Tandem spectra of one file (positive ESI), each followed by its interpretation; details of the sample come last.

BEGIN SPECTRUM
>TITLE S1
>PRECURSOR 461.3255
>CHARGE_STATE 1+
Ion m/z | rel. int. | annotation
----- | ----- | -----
121.101 | 10 | C9H13+
133.098 | 14 | 
145.101 | 38 | C11H13+
146.104 | 10 | 
147.115 | 14 | C11H15+
149.130 | 22 | 
161.132 | 12 | C12H17+
163.148 | 11 | C12H19+
165.090 | 100 | 
173.130 | 13 | 
185.128 | 11 | 
199.149 | 23 | C15H19+
209.131 | 14 | C16H17+
213.164 | 18 | C16H21+
215.175 | 21 | 
245.152 | 12 | C16H21O2+
309.257 | 94 | C23H33+
310.263 | 16 | 
337.250 | 24 | 
338.253 | 12 | 
355.264 | 39 | C24H35O2+
356.266 | 17 | 
END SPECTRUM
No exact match. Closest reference: 12-Ketolithocholic acid, CC(CCC(=O)O)C1CCC2C3CCC4CC(O)CCC4(C)C3CC(=O)C12C ([M+H]+ 391.2843), shifted by +70.0419 (+C4H6O). (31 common, 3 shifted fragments) That gives C28H44O5 ([M+H]+). The scaffold is a hypothesis. It comes off at 10.8 min.

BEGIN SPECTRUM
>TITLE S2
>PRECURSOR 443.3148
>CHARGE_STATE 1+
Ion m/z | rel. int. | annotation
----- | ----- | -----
95.084 | 9 | 
121.102 | 17 | C9H13+
123.121 | 8 | 
133.104 | 10 | 
137.097 | 10 | 
149.096 | 13 | C10H13O+
149.132 | 21 | C11H17+
159.115 | 14 | 
161.128 | 13 | 
165.091 | 100 | C10H13O2+
166.095 | 8 | 
173.096 | 12 | C12H13O+
177.093 | 8 | 
189.162 | 11 | C14H21+
191.177 | 10 | 
195.138 | 8 | C12H19O2+
201.164 | 15 | C15H21+
215.183 | 12 | 
217.195 | 8 | C16H25+
227.177 | 9 | 
313.211 | 14 | 
357.279 | 18 | C24H37O2+ (loss of C4H6O2)
END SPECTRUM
Composition C28H43O4+; not identified further. Another ion of the same compound would help confirm this. Estimated probability 0.96. It comes off at 10.8 min.

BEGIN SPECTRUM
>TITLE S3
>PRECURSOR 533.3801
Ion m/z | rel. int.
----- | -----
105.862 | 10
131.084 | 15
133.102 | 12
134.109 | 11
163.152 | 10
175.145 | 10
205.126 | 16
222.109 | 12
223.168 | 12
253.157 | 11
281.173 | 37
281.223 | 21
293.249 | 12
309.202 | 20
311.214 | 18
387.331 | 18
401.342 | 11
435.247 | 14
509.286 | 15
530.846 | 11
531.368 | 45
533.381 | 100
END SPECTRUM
Not annotated. It comes off at 11.7 min.

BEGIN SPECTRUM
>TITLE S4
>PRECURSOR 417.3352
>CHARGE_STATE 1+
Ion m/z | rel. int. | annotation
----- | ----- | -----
107.085 | 16 | C8H11+
134.987 | 12 | 
139.080 | 12 | 
147.116 | 22 | C11H15+
154.080 | 11 | 
159.116 | 29 | C12H15+
161.133 | 32 | C12H17+
162.100 | 12 | 
173.129 | 24 | 
175.145 | 12 | 
177.163 | 15 | C13H21+
199.152 | 16 | 
201.170 | 21 | 
217.192 | 12 | 
218.195 | 18 | 
221.150 | 12 | 
255.211 | 100 | C19H27+
255.252 | 11 | 
256.213 | 28 | 
273.221 | 68 | C19H29O+
273.259 | 11 | C20H33+
274.226 | 17 | 
END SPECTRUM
Composition C27H45O3+; not identified further. Estimated probability 0.99. It comes off at 11.7 min.
Ranked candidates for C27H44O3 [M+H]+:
Tigogenin, CC1CCC2(OC1)OC1CC3C4CCC5CC(O)CCC5(C)C4CCC3(C)C1C2C, p=26%
CC1=C(CCC(C)CO)OC2CC3C4CCC5CC(O)CCC5(C)C4CCC3(C)C12, p=5%
CC1CCC2(OC1)OC1CC3C4CCC5CCCCC5(C)C4CC(O)C3(C)C1C2C, p=4%
not listed, p=65%

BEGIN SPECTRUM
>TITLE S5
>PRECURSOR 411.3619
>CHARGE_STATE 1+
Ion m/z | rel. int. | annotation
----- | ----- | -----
105.071 | 46 | C8H9+
107.085 | 46 | C8H11+
109.101 | 69 | C8H13+
119.085 | 40 | C9H11+
121.101 | 56 | C9H13+
133.101 | 97 | C10H13+
135.116 | 72 | C10H15+
147.116 | 66 | C11H15+
149.133 | 39 | C11H17+
161.131 | 78 | C12H17+
163.147 | 40 | C12H19+
173.130 | 39 | 
175.148 | 88 | C13H19+
177.162 | 57 | C13H21+
187.148 | 40 | C14H19+
189.163 | 84 | C14H21+
191.178 | 65 | C14H23+
201.163 | 43 | C15H21+
203.178 | 100 | C15H23+
215.178 | 45 | C16H23+
217.193 | 46 | C16H25+
411.361 | 41 | precursor
END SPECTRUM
Composition C29H47O+; not identified further. Class: Prenol lipids. Estimated probability 1.00. It comes off at 11.8 min.

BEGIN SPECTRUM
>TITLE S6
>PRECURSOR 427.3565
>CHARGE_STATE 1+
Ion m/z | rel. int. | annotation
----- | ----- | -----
97.065 | 29 | C6H9O+
107.084 | 29 | C8H11+
119.084 | 36 | C9H11+
133.102 | 71 | C10H13+
135.116 | 30 | C10H15+
145.100 | 32 | C11H13+
147.117 | 36 | C11H15+
149.096 | 35 | C10H13O+
151.074 | 57 | C9H11O2+
159.117 | 40 | C12H15+
161.131 | 48 | C12H17+
163.147 | 61 | C12H19+
165.092 | 52 | C10H13O2+
175.148 | 59 | C13H19+
177.162 | 56 | C13H21+
187.149 | 30 | C14H19+
189.163 | 95 | C14H21+
201.163 | 92 | C15H21+
203.179 | 69 | C15H23+
215.179 | 100 | C16H23+
409.346 | 82 | C29H45O+ (loss of H2O)
425.286 | 68 | 
END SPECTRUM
Composition C29H47O2+; not identified further. Estimated probability 1.00. It comes off at 12.0 min.

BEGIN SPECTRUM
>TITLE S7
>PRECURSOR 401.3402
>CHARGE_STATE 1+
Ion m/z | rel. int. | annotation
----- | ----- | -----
109.065 | 4 | C7H9O+
137.059 | 100 | C8H9O2+
138.063 | 8 | 
151.075 | 5 | C9H11O2+
163.075 | 13 | C10H11O2+
177.091 | 26 | C11H13O2+
178.092 | 6 | 
191.105 | 13 | C12H15O2+
END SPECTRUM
Composition C27H45O2+; not identified further. Estimated probability 0.99. It comes off at 12.3 min.
Ranked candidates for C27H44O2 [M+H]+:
CC(=CCCC1(C)CCc2cc(O)cc(C)c2O1)CCCC(C)CCCC(C)C, p=30%
not listed, p=70%

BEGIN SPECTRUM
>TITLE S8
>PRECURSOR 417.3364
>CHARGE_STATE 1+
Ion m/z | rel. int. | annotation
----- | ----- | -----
121.100 | 5 | C9H13+
133.100 | 5 | C10H13+
135.116 | 4 | C10H15+
145.101 | 8 | C11H13+
147.116 | 19 | C11H15+
159.116 | 11 | C12H15+
161.132 | 21 | C12H17+
173.131 | 9 | C13H17+
199.148 | 5 | 
255.211 | 100 | C19H27+
256.214 | 21 | 
273.221 | 60 | C19H29O+
274.225 | 12 | 
400.336 | 4 | 
417.335 | 13 | precursor
END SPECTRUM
[M+H]+ of C27H44O3. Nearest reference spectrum Tigogenin, CC1CCC2(OC1)OC1CC3C4CCC5CC(O)CCC5(C)C4CCC3(C)C1C2C; the fit is partial, so an isomer is as likely. It comes off at 12.3 min.

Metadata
The study covers: Homo sapiens, Rattus norvegicus
MS platform: maXis
Preparation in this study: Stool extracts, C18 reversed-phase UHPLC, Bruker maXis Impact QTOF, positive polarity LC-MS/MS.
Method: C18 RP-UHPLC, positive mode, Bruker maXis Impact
Material: stool
Project: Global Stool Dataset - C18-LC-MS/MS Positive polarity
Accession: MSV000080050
